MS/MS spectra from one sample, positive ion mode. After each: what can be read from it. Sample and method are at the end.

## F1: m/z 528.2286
246.1335	100	C11H20NO5+
200.1279	31	C10H18NO3+
228.1226	16	C11H18NO4+
218.1387	15	C10H20NO4+
247.1354	12
115.0390	12	C5H7O3+
182.1171	8	C10H16NO2+
210.1112	6	C11H16NO3+
464.2166	5
133.0478	5
201.1319	5
131.0578	5
510.2156	4	C21H36NO13+ (H2O lost)
97.0270	4
264.1418	3
332.1724	3
378.1743	3
132.1017	3
86.0960	3
ID: Ion formula C21H38NO14+; adduct and structure open. (p = 0.97). RT = 0.9 min

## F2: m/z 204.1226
98.0959	100	C6H12N+ (C3H6O4 lost)
158.1167	82	C8H16NO2+ (CH2O2 lost)
90.0536	17
102.0549	14	C4H8NO2+ (C5H10O2 lost)
84.0803	9	C5H10N+ (C4H8O4 lost)
120.0808	8	C8H10N+ (CH8O4 lost)
84.9575	5
121.0621	5
136.9276	4
129.0722	4
97.0260	4
100.0755	4
85.0896	4
95.0560	4
180.1176	3
159.1187	3
92.0606	3
116.1071	3
132.0014	3
137.0596	3
109.0280	3
139.0828	3
ID: Ion formula C9H18NO4+; adduct and structure open. Class: Carboxylic acids and derivatives. (p = 1.00). RT = 1.0 min

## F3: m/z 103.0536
77.0378	100	C6H5+ (C2H2 lost)
103.0531	37	precursor
95.0487	17
78.0410	13
81.0327	8
96.0522	4
ID: Ion formula C8H7+; adduct and structure open. (p = 0.99). RT = 1.1 min

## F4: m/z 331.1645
120.0803	100	C8H10N+
166.0859	39	C9H12NO2+ (C9H11NO2 lost)
121.0827	11
167.0871	6
149.0608	5
131.0492	5	C9H7O+
103.0531	4
107.0484	2
ID: Ion formula C18H23N2O4+; adduct and structure open. Class: Carboxylic acids and derivatives. (p = 1.00). RT = 1.1 min.
Possible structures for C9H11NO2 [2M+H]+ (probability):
Phenylalanine, NC(Cc1ccccc1)C(=O)O: 30%
other: 70%

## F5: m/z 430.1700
280.1174	100	C14H18NO5+ (C5H10O5 lost)
234.1115	63	C13H16NO3+ (C6H12O7 lost)
262.1065	27	C14H16NO4+ (C5H12O6 lost)
132.0800	18	C9H10N+
281.1169	17	C18H17O3+ (CH11NO7 lost)
120.0805	16	C8H10N+
110.0710	16
216.1006	15	C13H14NO2+
189.0876	13
131.0559	12
235.1128	12
198.0917	10	C13H12NO+
252.1241	9	C13H18NO4+ (C6H10O6 lost)
231.0975	8
178.0859	7	C10H12NO2+
144.0788	6
318.1322	6	C17H20NO5+ (C2H8O5 lost)
166.0874	5
244.0946	5
366.1537	5	C18H24NO7+ (CH2O2 + H2O lost)
412.1596	5	C19H26NO9+ (H2O lost)
171.1165	5	C13H15+
ID: C19H28NO10+; most likely C19H27NO10 as [M+H]+. No structure assigned. (p = 0.91). RT = 1.3 min

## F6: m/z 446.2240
86.0598	100	C4H8NO+
276.1198	70	C10H18N3O6+ (C8H14N2O2 lost)
171.0752	50	C5H9N5O2+•
143.0802	38
143.1180	37	C7H15N2O+
86.0950	24
84.0810	22	C5H10N+
277.1228	17
258.1022	17
189.0857	16
144.0831	11
163.0720	9	C5H11N2O4+
184.0983	8
127.0849	8
187.1072	8	C8H15N2O3+
275.1050	7
217.1118	6
228.1847	6
101.0718	6	C4H9N2O+
200.1887	6
214.0817	6	C8H12N3O4+
130.0524	6
ID: C18H32N5O8+; most likely C18H31N5O8 as [M+H]+. No structure assigned. (p = 0.92). RT = 1.6 min.
Possible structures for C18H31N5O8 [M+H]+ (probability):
CC(C)CC(NC(=O)CN)C(=O)N1CC(O)CC1C(=O)NCC(=O)NC(CO)C(=O)O (in silico): 7%
CCC(C)C(NC(=O)CN)C(=O)N1CC(O)CC1C(=O)NCC(=O)NC(CO)C(=O)O (in silico): 4%
other: 89%

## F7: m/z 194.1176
135.0434	100	C8H7O2+ (C3H9N lost)
107.0489	57	C7H7O+ (C4H9NO lost)
98.0592	10	C5H8NO+ (C6H8O lost)
136.0462	8
108.0531	6
150.0845	4
93.0726	4
83.0617	4
194.1144	3
180.1273	3
123.0922	3
114.1046	3
165.1048	3
132.0792	2
84.0778	2
120.0814	2
153.1025	2
152.0811	2
ID: Ion formula C11H16NO2+; adduct and structure open. (p = 1.00). RT = 2.2 min.
Possible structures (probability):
(4-carboxyphenyl)methyl-trimethylazanium, C[N+](C)(C)Cc1ccc(C(=O)O)cc1 as [M]+: 14%
2-phenyl-2-(trimethylazaniumyl)acetate, C[N+](C)(C)C(C(=O)[O-])c1ccccc1 as [M+H]+: 3%
C[N+](C)(C)CC(=O)c1ccc(O)cc1 as [M]+ (in silico): 3%
other: 80%

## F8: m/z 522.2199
318.1303	100	C12H20N3O7+
86.0600	59	C4H8NO+
171.0756	52	C7H11N2O3+
120.0806	34	C8H10N+
143.0810	31	C6H11N2O2+
205.0817	31	C7H13N2O5+
177.1031	17	C10H13N2O+
319.1305	17	C16H19N2O5+
129.1021	14	C6H13N2O+
342.1654	12	C15H24N3O6+ (C8H8N2O3 lost)
110.0718	10	C5H8N3+
245.1117	9
86.0968	9	C5H12N+
84.0801	8	C5H10N+
136.0752	8	C8H10NO+
187.0694	7
127.0856	6
187.1080	5	C8H15N2O3+
169.0979	5	C8H13N2O2+
189.0845	5
320.1310	5
116.0688	5
ID: C23H32N5O9+; most likely C23H31N5O9 as [M+H]+. No structure assigned. Class: Carboxylic acids and derivatives. (p = 0.98). RT = 2.3 min.
Possible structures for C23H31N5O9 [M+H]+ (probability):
NCC(=O)NC(Cc1ccccc1)C(=O)N1CC(O)CC1C(=O)NCC(=O)NC(CCC(=O)O)C(=O)O (in silico): 15%
other: 85%

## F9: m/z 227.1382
86.0592	100	C4H8NO+ (C7H11NO2 lost)
227.1393	89	precursor
86.0958	76	C5H12N+ (C6H7NO3 lost)
153.1385	54	C9H17N2+ (C2H2O3 lost)
136.1124	53	C9H14N+ (C2H5NO3 lost)
114.0542	29	C5H8NO2+ (C6H11NO lost)
114.0922	29	C6H12NO+ (C5H7NO2 lost)
170.0696	23	C7H10N2O3+•
124.1102	22
199.1444	22	C10H19N2O2+ (CO lost)
125.0696	21
181.1322	20
212.0353	14
158.0251	13
181.0975	13
96.0451	7
87.0625	7
153.0659	6
82.0633	6
156.0802	6
94.0650	6
225.1246	6
ID: Formula C11H18N2O3, ion [M+H]+. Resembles cyclo(L-Leu-L-4-Hyp) (CC(C)CC1NC(=O)C2CC(O)CN2C1=O) but not peak for peak; possibly an isomer. (Organic acids and derivatives / Carboxylic acids and derivatives). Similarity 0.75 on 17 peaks. RT = 2.4 min

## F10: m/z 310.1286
132.0803	100	C9H10N+ (C6H10O6 lost)
133.0836	20
264.1225	17	C14H18NO4+ (CH2O2 lost)
130.0642	9	C9H8N+ (C6H12O6 lost)
105.0692	8	C8H9+
120.0791	6
150.0911	5	C9H12NO+ (C6H8O5 lost)
178.0855	4	C10H12NO2+ (C5H8O4 lost)
265.1284	4
84.0800	3
117.0552	3
86.0990	3
177.0667	2
226.0434	2
95.0856	2
107.0493	2
ID: C15H20NO6+; most likely C15H19NO6 as [M+H]+. No structure assigned. Class: Carboxylic acids and derivatives. (p = 0.96). RT = 2.5 min

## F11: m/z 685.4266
211.1440	100	C11H19N2O2+
183.1482	96	C10H19N2O+
217.1325	81
245.1270	68
441.3031	65	C17H41N6O7+
324.2292	54	C17H30N3O3+
86.0976	47
129.1024	37	C6H13N2O+
455.2662	32	C25H35N4O4+
685.4228	31	precursor
456.2667	29	C20H36N6O6+•
184.0739	29
231.1707	28	C11H23N2O3+
84.0441	26	C4H6NO+
442.3107	23	C31H40NO+
540.3617	21	C28H50N3O7+ (C8H7N3 lost)
212.1434	19	C15H18N+
226.1160	17
246.1271	16	C18H16N+
471.2136	16	C25H31N2O7+
136.0726	16
227.1788	15	C17H23+
ID: C36H57N6O7+; most likely C36H56N6O7 as [M+H]+. No structure assigned. Class: Polypeptides. (p = 0.94). RT = 3.3 min.
Possible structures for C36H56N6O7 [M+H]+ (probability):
CCC(C)C(NC(=O)C(NC(=O)C1CCCN1C(=O)C(Cc1ccccc1)NC(=O)C1CCCN1)C(C)CC)C(=O)NC(C(=O)O)C(C)C: 13%
CCC(C)C(NC(=O)C1CCCN1C(=O)C(Cc1ccccc1)NC(=O)C1CCCN1)C(=O)NC(CC(C)C)C(=O)NC(C(=O)O)C(C)C (in silico): 3%
other: 84%

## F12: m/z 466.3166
412.2838	100	C26H38NO3+ (3 H2O lost)
337.2510	99	C24H33O+ (C2H11NO5 lost)
227.1416	60	C16H19O+
319.2388	59
199.1497	45
413.2866	44
213.1616	44
338.2590	37	C24H34O+•
158.0813	36	C7H12NO3+
227.1793	28	C17H23+
157.1015	28	C12H13+
243.1722	24
209.1343	23
119.0869	23
241.1953	22	C18H25+
76.0389	19
105.0689	17	C8H9+
91.0544	17
229.1585	16	C16H21O+
265.1940	16
159.1160	15	C12H15+
183.1162	15	C14H15+
ID: Tentative: glycocholic acid (C26H43NO6, [M+H]+), CC(CCC(=O)NCC(=O)O)C1CCC2C3C(O)CC4CC(O)CCC4(C)C3CC(O)C12C, or a close isomer. (Steroids and steroid derivatives). RT = 4.2 min

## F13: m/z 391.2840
355.2624	100	C24H35O2+ (2 H2O lost)
213.1642	51	C16H21+ (C8H18O4 lost)
159.1171	29	C12H15+
356.2660	21
133.1012	19	C10H13+
145.1003	18	C11H13+
371.2556	17
199.1525	15
109.0995	14
207.1357	14
353.2493	14
157.1007	13	C12H13+
173.1339	13
187.1504	12
161.1324	11	C12H17+
201.1615	10
143.0879	10
227.1789	10	C17H23+ (C7H16O4 lost)
131.0831	9
147.1186	9
105.0675	9
259.1690	9	C17H23O2+ (C7H16O2 lost)
ID: [M+H-H2O]+ of C24H40O5: cholic acid, CC(CCC(=O)O)C1CCC2C3C(O)CC4CC(O)CCC4(C)C3CC(O)C12C, or an isomer much like it. Class: Steroids and steroid derivatives. (p = 0.94). RT = 4.8 min.
Possible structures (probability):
3alpha,12alpha-Dihydroxy-5beta-chol-8-en-24-oic Acid, CC(CCC(=O)O)C1CCC2C3=C(CC(O)C21C)C1(C)CCC(O)CC1CC3 as [M+H]+: 16%
cholic acid, CC(CCC(=O)O)C1CCC2C3C(O)CC4CC(O)CCC4(C)C3CC(O)C12C as [M+H-H2O]+: 10%
avicholic acid, CC(CCC(=O)O)C1C(O)CC2C3C(O)CC4CC(O)CCC4(C)C3CCC21C as [M+H-H2O]+: 3%
other: 71%

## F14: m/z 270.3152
270.3153	100	precursor
186.2215	33	C12H28N+ (C6H12 lost)
102.1278	4	C6H16N+ (C12H24 lost)
187.2238	4
184.2070	2	C12H26N+ (C6H14 lost)
85.1009	1
158.1885	1
ID: Ion formula C18H40N+; adduct and structure open. Class: Organonitrogen compounds. (p = 1.00). RT = 5.4 min

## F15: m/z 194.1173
135.0450	100	C8H7O2+ (C3H9N lost)
107.0492	97	C7H7O+ (C4H9NO lost)
108.0572	15	C7H8O+•
151.0761	13	C9H11O2+ (C2H5N lost)
132.9284	12
148.1117	11	C10H14N+ (CH2O2 lost)
149.0499	10
114.9501	10
123.0800	10	C8H11O+ (C3H5NO lost)
137.0516	8
154.9654	7
176.0715	5
ID: Ion formula C11H16NO2+; adduct and structure open. (p = 1.00). RT = 5.6 min.
Possible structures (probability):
(4-carboxyphenyl)methyl-trimethylazanium, C[N+](C)(C)Cc1ccc(C(=O)O)cc1 as [M]+: 14%
2-phenyl-2-(trimethylazaniumyl)acetate, C[N+](C)(C)C(C(=O)[O-])c1ccccc1 as [M+H]+: 3%
C[N+](C)(C)CC(=O)c1ccc(O)cc1 as [M]+ (in silico): 3%
other: 80%

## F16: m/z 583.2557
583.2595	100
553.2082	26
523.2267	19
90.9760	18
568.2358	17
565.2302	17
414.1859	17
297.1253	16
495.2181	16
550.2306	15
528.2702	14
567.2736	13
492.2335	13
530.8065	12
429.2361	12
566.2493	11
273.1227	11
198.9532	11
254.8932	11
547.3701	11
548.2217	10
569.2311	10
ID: Unknown. RT = 5.7 min

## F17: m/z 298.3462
298.3473	100	precursor
186.2211	80	C12H28N+ (C8H16 lost)
214.9209	8
190.8888	6
185.0938	6
102.1245	5
175.0265	5
250.9487	5
196.9380	5
85.0995	4
187.2250	4
110.1029	4
220.9645	4
212.9247	4
163.1116	4
208.8363	4
282.2762	4
187.1064	3
ID: Ion formula C20H44N+; adduct and structure open. Class: Organonitrogen compounds. (p = 0.94). RT = 5.8 min

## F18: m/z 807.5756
415.2810	100	C24H40NaO4+
416.2837	27
433.2941	19
417.2914	5
434.2931	4
ID: Ion formula C48H80NaO8+; adduct and structure open. Class: Steroids and steroid derivatives. (p = 0.97). RT = 5.9 min

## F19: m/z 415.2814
415.2818	100	precursor
357.2796	30	C24H37O2+ (H3NaO2 lost)
147.1172	7	C11H15+
358.2844	7
133.1003	6	C10H13+
229.1968	6
175.1475	4	C13H19+
135.1163	4	C10H15+
95.0864	4	C7H11+
247.1662	4	C14H24NaO2+ (C10H16O2 lost)
413.2327	4
221.1513	4	C12H22NaO2+ (C12H18O2 lost)
107.0855	4	C8H11+
161.1303	4
215.1793	3	C16H23+
119.0864	3	C9H11+
321.2578	3	C24H33+ (H7NaO4 lost)
109.0993	3
195.1399	3
121.1021	3	C9H13+
181.1209	3	C9H18NaO2+
201.1637	3	C15H21+
ID: Ion formula C24H40NaO4+; adduct and structure open. Class: Steroids and steroid derivatives. Possibly formed in the source. (p = 1.00) Possibly an in-source product of F18. RT = 6.0 min

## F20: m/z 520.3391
184.0727	100	C5H15NO4P+
104.1058	42
431.2481	12
449.2589	12
125.0010	10
467.2721	9
86.0939	7
413.2364	6
520.3450	6	precursor
414.2277	4
185.0700	3
468.2593	3
437.2653	3
438.2659	3
395.2213	3
443.1450	3
475.2643	3
432.2503	3
503.3302	2
77.0816	2
141.0400	2
133.1013	2
ID: Level 3: LPC 18:2 | C26H50NO7P | [M+H]+. The chain is known only by its carbons and double bonds. RT = 6.0 min

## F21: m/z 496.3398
184.0721	100	C9H12O4+•
104.1064	40	C5H14NO+
105.1099	11
158.9637	8
90.9766	7
87.1020	7
478.3204	7
453.2542	5
258.1067	5
124.9990	5	C2H6O4P+
185.0783	5
313.2765	4
83.0579	4
86.0926	4
139.1083	3
437.2740	3
128.9619	3
200.0825	3
165.0930	3
166.0636	3
221.9264	3
163.0342	3
ID: Lipid: LPC 16:0 (C24H50NO7P, [M+H]+). Branching and the place of the chain on the backbone are not determined. RT = 6.2 min

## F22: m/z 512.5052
256.2635	100	C16H34NO+
283.2632	69	C18H35O2+
512.5019	44
257.2683	16
275.2837	9
88.0765	8	C4H10NO+
311.2952	8	C20H39O2+
102.0907	8	C5H12NO+
284.2637	8
128.9537	7
228.2302	6
93.0707	4	C7H9+
238.9603	4
83.0577	4
158.9652	3
187.1111	3
270.0056	3
274.2759	3
165.0130	2
325.9992	2
136.1183	2
182.8988	2
ID: Ion formula C32H66NO3+; adduct and structure open. (p = 0.99). RT = 6.8 min

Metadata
Source: Cutibacterium acnes
Mass spectrometer: maXis
Study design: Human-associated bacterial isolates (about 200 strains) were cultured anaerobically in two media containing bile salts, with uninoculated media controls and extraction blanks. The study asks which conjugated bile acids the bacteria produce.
Run details: extract: methanol; medium: fecal culture medium with bile salts; strain: Propionibacterium acnes HL043PA2; time: 72 h anaerobic incubation; material: bacterial culture; method: polar C18 reverse phase, positive ESI, maXis Q-ToF
Data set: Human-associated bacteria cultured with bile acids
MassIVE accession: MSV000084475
